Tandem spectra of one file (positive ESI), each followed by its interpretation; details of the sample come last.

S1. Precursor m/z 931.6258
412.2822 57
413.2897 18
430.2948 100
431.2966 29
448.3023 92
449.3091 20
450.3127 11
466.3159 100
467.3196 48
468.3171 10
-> The ion is C52H87N2O12+. Class: Steroids and steroid derivatives. Retention 283 s.

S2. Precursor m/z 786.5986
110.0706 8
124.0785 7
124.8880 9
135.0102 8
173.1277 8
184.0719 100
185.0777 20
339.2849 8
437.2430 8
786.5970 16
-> [M+H]+ of PC 36:2, C44H84NO8P (rule-based lipid annotation). Retention 291 s.

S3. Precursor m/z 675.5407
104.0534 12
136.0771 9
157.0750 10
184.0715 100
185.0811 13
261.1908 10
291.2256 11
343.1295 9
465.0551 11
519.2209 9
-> [M+H]+ of SM 32:1;O2, C37H75N2O6P (rule-based lipid annotation). Retention 319 s.

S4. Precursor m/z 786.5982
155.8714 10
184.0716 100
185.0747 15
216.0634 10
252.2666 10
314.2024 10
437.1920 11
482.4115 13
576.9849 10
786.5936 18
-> Fragments are those of a phosphatidylcholine. Mass fits PC 36:2, C44H84NO8P, as [M+H]+. Retention 347 s.

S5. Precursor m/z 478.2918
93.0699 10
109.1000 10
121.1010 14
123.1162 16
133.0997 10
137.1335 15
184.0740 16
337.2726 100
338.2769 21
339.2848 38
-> The ion is C23H45NO7P+. Class: Glycerophospholipids. Retention 357 s.

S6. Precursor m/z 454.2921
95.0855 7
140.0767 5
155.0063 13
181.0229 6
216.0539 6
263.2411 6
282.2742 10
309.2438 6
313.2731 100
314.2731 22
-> LPE 16:0, C21H44NO7P, [M+H]+; lysophosphatidylethanolamine by its class-specific fragments. Retention 374 s.

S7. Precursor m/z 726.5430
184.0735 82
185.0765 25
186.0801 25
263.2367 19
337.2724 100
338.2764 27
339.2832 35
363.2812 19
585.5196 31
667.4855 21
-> Tentative composition C41H77NO7P+. Class: Glycerophospholipids. Retention 505 s.

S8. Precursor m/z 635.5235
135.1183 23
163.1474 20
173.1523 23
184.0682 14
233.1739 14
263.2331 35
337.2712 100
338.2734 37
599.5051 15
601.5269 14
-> The ion is C39H71O6+. Retention 541 s.

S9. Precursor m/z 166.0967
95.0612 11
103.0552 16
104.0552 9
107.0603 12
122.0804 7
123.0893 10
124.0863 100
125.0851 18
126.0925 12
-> C8H12N3O+; most likely C8H11N3O as [M+H]+. No structure assigned. Retention 576 s.

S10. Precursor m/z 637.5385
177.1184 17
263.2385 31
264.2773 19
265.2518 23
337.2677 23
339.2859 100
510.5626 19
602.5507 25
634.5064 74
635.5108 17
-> No annotation. Retention 623 s.

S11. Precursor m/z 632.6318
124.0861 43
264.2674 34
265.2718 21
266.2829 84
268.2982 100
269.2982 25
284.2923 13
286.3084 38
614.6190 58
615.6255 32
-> Head-group and chain ions give ceramide: Cer 18:1;O2/24:0, C42H83NO3, [M+H-H2O]+. Retention 752 s.

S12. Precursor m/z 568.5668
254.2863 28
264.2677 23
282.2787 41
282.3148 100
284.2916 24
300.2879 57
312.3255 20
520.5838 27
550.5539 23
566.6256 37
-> The ion is C36H74NO3+. Retention 758 s.

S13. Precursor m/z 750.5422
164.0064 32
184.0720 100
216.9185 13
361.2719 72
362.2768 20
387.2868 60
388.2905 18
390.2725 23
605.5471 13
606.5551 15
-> The ion is C43H77NO7P+. Class: Glycerophospholipids. Retention 788 s.

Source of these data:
Organism listed for the study: Pseudomonas aeruginosa group
Acquired on: maXis
Health: cystic fibrosis
Material: sputum (uncultured)
Dataset: WinCF pH Experiments
